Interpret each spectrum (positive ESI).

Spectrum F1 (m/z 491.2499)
277.1181	4
249.1235	6	C13H17N2O3+
216.1425	2
215.1392	71	C10H19N2O3+
169.1336	3
120.0811	44	C8H10N+
114.0918	3
103.0548	2
102.0554	4
86.0971	5	C5H12N+
84.0451	5	C4H6NO+
72.0816	6	C4H10N+
70.0659	100	C4H8N+
69.0661	2
ID: C24H35N4O7+; most likely C24H34N4O7 as [M+H]+. No structure assigned. Estimated probability 1.00. Collision energy 27.5.
Ranked candidates for C24H34N4O7 [M+H]+: CC(C)C(NC(=O)C1CCCN1C(=O)C(CCC(=O)O)NC(=O)C(N)Cc1ccccc1)C(=O)O (in silico) 11%; CC(C)C(NC(=O)C1CCCN1C(=O)C(Cc1ccccc1)NC(=O)C(N)CCC(=O)O)C(=O)O (in silico) 3%; other 86%

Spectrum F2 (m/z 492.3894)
492.3893	100	precursor
474.3797	9	C26H52NO6+ (loss of H2O)
369.1441	4
331.3385	5
330.3366	85	C20H44NO2+
313.3298	4
312.3259	83	C20H42NO+
294.3151	22
120.0813	3	C8H10N+
109.1016	8	C8H13+
98.0968	11	C6H12N+
97.1017	6	C7H13+
97.0290	8	C5H5O2+
95.0860	12	C7H11+
86.0971	5	C5H12N+
85.0292	18	C4H5O2+
84.0815	7	C5H10N+
83.0861	8	C6H11+
81.0705	17	C6H9+
72.0816	30	C4H10N+
70.0660	9	C4H8N+
69.0707	10	C5H9+
69.0344	9	C4H5O+
67.0551	11	C5H7+
58.0660	7	C3H8N+
57.0708	4	C4H9+
57.0345	9	C3H5O+
55.0551	9	C4H7+
ID: C26H54NO7+; most likely C26H53NO7 as [M+H]+. No structure assigned. Estimated probability 0.96. Collision energy 27.5.

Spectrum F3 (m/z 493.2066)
223.1326	14	C13H19O3+
205.1222	68	C13H17O2+
187.1117	13	C13H15O+
175.1117	18	C12H15O+
159.1171	16	C12H15+
149.0597	87	C9H9O2+
145.0498	11	C6H9O4+
137.0961	33	C9H13O+
135.0804	11	C9H11O+
127.0391	100	C6H7O3+
121.0650	35	C8H9O+
119.0858	12	C9H11+
114.0914	11
109.0287	60	C6H5O2+
107.0859	11	C8H11+
105.0703	14	C8H9+
103.0394	32	C4H7O3+
99.0445	52	C5H7O2+
97.0289	49	C5H5O2+
95.0497	11	C6H7O+
93.0704	15	C7H9+
91.0548	24	C7H7+
85.0290	26	C4H5O2+
83.0498	18	C5H7O+
81.0342	28	C5H5O+
79.0549	11	C6H7+
69.0343	16	C4H5O+
53.0395	12	C4H5+
ID: Best ion formula, uncertain: C25H33O10+. Estimated probability 0.83. Collision energy 27.5.

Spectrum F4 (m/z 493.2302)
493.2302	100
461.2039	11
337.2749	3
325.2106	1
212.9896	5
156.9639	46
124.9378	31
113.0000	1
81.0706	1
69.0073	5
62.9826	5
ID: No annotation. Collision energy 27.5.

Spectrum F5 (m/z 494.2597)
307.1017	7
224.1367	7
223.1327	9	C13H19O3+
163.0600	33	C6H11O5+
145.0496	44	C6H9O4+
137.0962	11	C9H13O+
135.1170	57	C10H15+
127.0392	100	C6H7O3+
120.0810	13
109.0288	18	C6H5O2+
107.0860	72	C8H11+
105.0704	9	C8H9+
103.0394	66	C4H7O3+
99.0446	40	C5H7O2+
97.0288	37	C5H5O2+
95.0498	7	C6H7O+
93.0705	67	C7H9+
91.0548	21	C7H7+
86.0970	14
85.0290	62	C4H5O2+
84.0814	8
81.0706	11	C6H9+
81.0342	18	C5H5O+
79.0549	11	C6H7+
72.0816	23
70.0660	15
69.0343	16	C4H5O+
53.0395	13	C4H5+
ID: Ion formula C22H40NO11+; adduct and structure open. Estimated probability 1.00. Collision energy 27.5.

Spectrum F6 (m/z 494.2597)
348.2542	15	C21H34NO3+
307.1023	10	C12H19O9+
224.1374	20
223.1327	21	C13H19O3+
163.0600	28	C6H11O5+
145.0497	42	C6H9O4+
137.0964	18	C9H13O+
135.1167	58	C10H15+
128.0429	11
127.0392	100	C6H7O3+
120.0812	15
109.0289	22	C6H5O2+
107.0859	81	C8H11+
105.0704	10	C8H9+
103.0395	70	C4H7O3+
99.0446	44	C5H7O2+
97.0289	55	C5H5O2+
93.0704	67	C7H9+
91.0546	23	C7H7+
86.0971	14
85.0291	60	C4H5O2+
81.0707	11	C6H9+
81.0342	18	C5H5O+
79.0550	17	C6H7+
72.0816	13
69.0343	19	C4H5O+
55.0551	12	C4H7+
53.0395	11	C4H5+
ID: C22H40NO11+; most likely C22H36O11 as [M+NH4]+. No structure assigned. Estimated probability 1.00. Collision energy 27.5.

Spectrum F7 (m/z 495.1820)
316.1024	3
231.0971	2
163.0601	20	C6H11O5+
154.0500	3
145.0496	55	C6H9O4+
136.0396	5	C7H6NO2+
127.0392	34	C6H7O3+
110.0717	6
109.0288	13	C6H5O2+
99.0447	4
97.0290	29	C5H5O2+
91.0394	5	C3H7O3+
87.0445	2
85.0291	100	C4H5O2+
84.0815	3
81.0342	8	C5H5O+
73.0292	5	C3H5O2+
71.0499	3
70.0660	9	C4H8N+
69.0343	16	C4H5O+
61.0293	9	C2H5O2+
57.0345	5	C3H5O+
55.0187	2
53.0395	3
ID: C19H31N2O13+; most likely C19H27NO13 as [M+NH4]+. No structure assigned. Estimated probability 0.99. Collision energy 27.5.

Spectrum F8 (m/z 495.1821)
229.1554	3
163.0602	18	C6H11O5+
154.0500	3
145.0497	52	C6H9O4+
136.0756	5	C8H10NO+
136.0396	4
129.1024	7	C6H13N2O+
127.0392	34	C6H7O3+
120.0810	10	C8H10N+
110.0717	11
109.0288	13	C6H5O2+
99.0446	4	C5H7O2+
97.0289	29	C5H5O2+
91.0396	7	C3H7O3+
86.0970	9	C5H12N+
85.0291	100	C4H5O2+
84.0815	11	C5H10N+
84.0452	7	C4H6NO+
83.0612	3
81.0341	9	C5H5O+
73.0292	4	C3H5O2+
72.0816	9	C4H10N+
70.0659	24	C4H8N+
69.0343	17	C4H5O+
61.0293	8	C2H5O2+
57.0345	6	C3H5O+
56.0503	3
55.0188	3
ID: C19H31N2O13+; most likely C19H27NO13 as [M+NH4]+. No structure assigned. Estimated probability 0.99. Collision energy 27.5.

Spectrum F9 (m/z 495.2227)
207.1381	25	C13H19O2+
189.1275	42	C13H17O+
149.0961	22	C10H13O+
147.1168	20	C11H15+
145.0497	11	C6H9O4+
131.0857	85	C10H11+
127.0391	28	C6H7O3+
121.1013	15	C9H13+
121.0649	9	C8H9O+
120.0812	11
119.0860	9	C9H11+
109.0652	9	C7H9O+
109.0288	25	C6H5O2+
107.0859	100	C8H11+
105.0703	20	C8H9+
103.0395	9	C4H7O3+
99.0445	14	C5H7O2+
97.0653	11	C6H9O+
97.0290	9	C5H5O2+
95.0862	10	C7H11+
93.0704	23	C7H9+
91.0548	29	C7H7+
86.0971	10
85.0291	42	C4H5O2+
83.0498	15	C5H7O+
81.0342	9	C5H5O+
79.0549	14	C6H7+
69.0342	15	C4H5O+
ID: Level 4: C25H35O10+. Collision energy 27.5.

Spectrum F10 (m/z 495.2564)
495.2561	74	precursor
334.2059	6
333.2034	100	C18H30NaO4+
315.1932	2
185.0417	3
ID: C24H40NaO9+; most likely C24H40O9 as [M+Na]+. No structure assigned. Estimated probability 0.99. Collision energy 27.5.

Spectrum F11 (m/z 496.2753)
307.1025	13	C12H19O9+
289.0919	4
271.0821	5	C12H15O7+
205.0706	5	C8H13O6+
187.0605	5	C8H11O5+
173.1537	21	C10H21O2+
163.0601	61	C6H11O5+
145.0495	64	C6H9O4+
129.1280	3
127.0391	92	C6H7O3+
109.0287	15	C6H5O2+
103.0393	100	C4H7O3+
99.0809	43	C6H11O+
99.0445	42	C5H7O2+
97.0288	23	C5H5O2+
86.0974	2
85.0290	81	C4H5O2+
84.0817	2
81.0707	2
81.0341	14	C5H5O+
73.0292	3
71.0862	25	C5H11+
71.0501	4
70.0659	5
69.0706	2
69.0344	11	C4H5O+
61.0293	2
53.0394	5	C4H5+
ID: C22H42NO11+; most likely C22H38O11 as [M+NH4]+. No structure assigned. Estimated probability 0.97. Collision energy 27.5.

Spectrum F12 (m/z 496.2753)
489.7914	9
245.8434	8
163.0604	18	C6H11O5+
145.0495	28	C6H9O4+
137.1326	16	C10H17+
129.1028	9
127.0397	17	C6H7O3+
110.0712	13
97.0292	9	C5H5O2+
95.0860	23	C7H11+
85.0292	62	C4H5O2+
81.0705	100	C6H9+
79.0553	11	C6H7+
72.0816	10
70.0658	29
53.0089	7
ID: Ion formula C22H42NO11+; adduct and structure open. Estimated probability 1.00. Collision energy 27.5.

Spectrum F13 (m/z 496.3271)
496.3269	100	precursor
478.3161	9	C27H44NO6+ (loss of H2O)
365.2883	2
364.2845	24	C22H38NO3+
347.2785	1
346.2741	19	C22H36NO2+
240.2325	2	C15H30NO+
222.2216	9	C15H28N+
208.2066	1	C14H26N+
128.1072	14	C7H14NO+
123.0443	11	C7H7O2+
114.0918	1
112.1125	1	C7H14N+
111.1049	4
110.0968	5	C7H12N+
96.0813	3	C6H10N+
95.0861	1	C7H11+
85.0291	2	C4H5O2+
84.0815	7	C5H10N+
81.0706	1	C6H9+
73.0292	8	C3H5O2+
72.0815	1
71.0737	1
70.0659	2	C4H8N+
67.0550	2	C5H7+
58.0660	4	C3H8N+
57.0344	5	C3H5O+
56.0503	1	C3H6N+
ID: C27H46NO7+; most likely C27H45NO7 as [M+H]+. No structure assigned. Estimated probability 0.93. Collision energy 27.5.

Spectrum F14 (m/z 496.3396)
496.3396	20	precursor
478.3291	9	C24H49NO6P+ (loss of H2O)
184.0734	93	C5H15NO4P+
125.0000	29	C2H6O4P+
104.1074	100	C5H14NO+
98.9847	4	H4O4P+
86.0971	51	C5H12N+
71.0862	2
71.0737	7
60.0816	17	C3H10N+
57.0708	4
ID: Lipid: LPC 16:0 (C24H50NO7P, [M+H]+). Branching and the place of the chain on the backbone are not determined. Collision energy 27.5.

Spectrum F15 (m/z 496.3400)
184.0735	100	C5H15NO4P+
125.0001	23	C2H6O4P+
104.1075	3
98.9847	4
86.0971	33	C5H12N+
71.0738	3
60.0817	7	C3H10N+
ID: Lipid: LPC 16:0 (C24H50NO7P, [M+H]+). Branching and the place of the chain on the backbone are not determined. Collision energy 27.5.

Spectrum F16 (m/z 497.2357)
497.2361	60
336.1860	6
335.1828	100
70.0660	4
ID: Not annotated. Collision energy 27.5.

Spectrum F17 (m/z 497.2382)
191.1431	100	C13H19O+
173.1325	7	C13H17+
163.0607	5	C6H11O5+
149.1325	10	C11H17+
145.0495	10	C6H9O4+
137.0961	51	C9H13O+
135.0805	8	C9H11O+
133.1013	89	C10H13+
131.0856	5	C10H11+
127.0391	18	C6H7O3+
122.0728	7
121.1014	13	C9H13+
109.1015	8	C8H13+
109.0287	5	C6H5O2+
107.0859	31	C8H11+
107.0495	9	C7H7O+
105.0704	11	C8H9+
103.0394	13	C4H7O3+
99.0446	8	C5H7O2+
93.0704	7	C7H9+
91.0548	9	C7H7+
85.0290	11	C4H5O2+
83.0499	6	C5H7O+
81.0705	12	C6H9+
79.0549	11	C6H7+
70.0659	10
69.0343	10	C4H5O+
67.0550	5	C5H7+
ID: Ion formula C25H37O10+; adduct and structure open. Estimated probability 1.00. Collision energy 27.5.

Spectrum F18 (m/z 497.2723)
497.2723	70	precursor
336.2225	6
335.2191	100	C18H32NaO4+
70.0660	3
ID: C24H42NaO9+; most likely C24H42O9 as [M+Na]+. No structure assigned. Class: Fatty Acyls. Estimated probability 0.99. Collision energy 27.5.

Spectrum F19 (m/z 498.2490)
328.1903	4
297.1860	4	C20H25O2+
211.1489	6	C16H19+
205.1591	8	C14H21O+
187.1485	11	C14H19+
177.1640	4
171.1174	5	C13H15+
169.1018	4
159.1173	9	C12H15+
157.1016	6	C12H13+
145.1011	8	C11H13+
143.0851	4
133.1012	4	C10H13+
131.0858	9	C10H11+
124.0396	100	C6H6NO2+
119.0861	7	C9H11+
111.0446	16	C6H7O2+
106.0295	5	C6H4NO+
105.0704	5	C8H9+
95.0862	6	C7H11+
93.0705	5	C7H9+
91.0548	5	C7H7+
83.0498	9	C5H7O+
81.0704	8	C6H9+
81.0343	4	C5H5O+
69.0343	17	C4H5O+
67.0550	4	C5H7+
55.0552	5	C4H7+
ID: C28H36NO7+; most likely C28H35NO7 as [M+H]+. No structure assigned. Estimated probability 0.98. Collision energy 27.5.

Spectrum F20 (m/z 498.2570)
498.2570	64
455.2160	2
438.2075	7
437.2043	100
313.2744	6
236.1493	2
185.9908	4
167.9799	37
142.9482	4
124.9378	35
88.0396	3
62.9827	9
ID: Not annotated. Collision energy 27.5.

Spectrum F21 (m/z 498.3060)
498.3061	100	precursor
480.2956	9	C26H42NO7+ (loss of H2O)
337.2564	1
336.2533	20	C20H34NO3+
318.2427	22	C20H32NO2+
212.2005	2	C13H26NO+
194.1905	9	C13H24N+
128.1072	15	C7H14NO+
124.1123	3	C8H14N+
123.0443	13	C7H7O2+
112.1129	1	C7H14N+
111.1046	4
110.0968	6	C7H12N+
97.0288	2	C5H5O2+
96.0813	3	C6H10N+
87.0448	2	C4H7O2+
85.0291	5	C4H5O2+
84.0815	8	C5H10N+
81.0705	1	C6H9+
73.0291	1	C3H5O2+
72.0815	2	C4H10N+
70.0659	2	C4H8N+
69.0343	4	C4H5O+
69.0069	2
67.0552	2	C5H7+
61.0293	1	C2H5O2+
58.0660	5	C3H8N+
57.0344	1	C3H5O+
ID: Best ion formula, uncertain: C26H44NO8+. Estimated probability 0.89. Collision energy 27.5.

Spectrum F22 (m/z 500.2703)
482.2062	12
338.2677	7
189.1486	50	C10H21O3+
177.0538	6
171.1375	14	C10H19O2+
145.1223	100	C8H17O2+
133.0496	27	C5H9O4+
129.1026	11
127.1120	12	C8H15O+
120.0813	7
115.0392	27	C5H7O3+
114.0917	37
109.1015	39	C8H13+
99.0810	26	C6H11O+
97.0289	24	C5H5O2+
96.0811	15
87.0446	19	C4H7O2+
86.0970	31
85.0291	26	C4H5O2+
84.0813	9
72.0815	23
71.0863	20	C5H11+
71.0500	24	C4H7O+
70.0660	30
69.0384	24
69.0343	39	C4H5O+
67.0551	10	C5H7+
57.0344	15	C3H5O+
ID: Ion formula C21H42NO12+; adduct and structure open. Estimated probability 0.99. Collision energy 27.5.
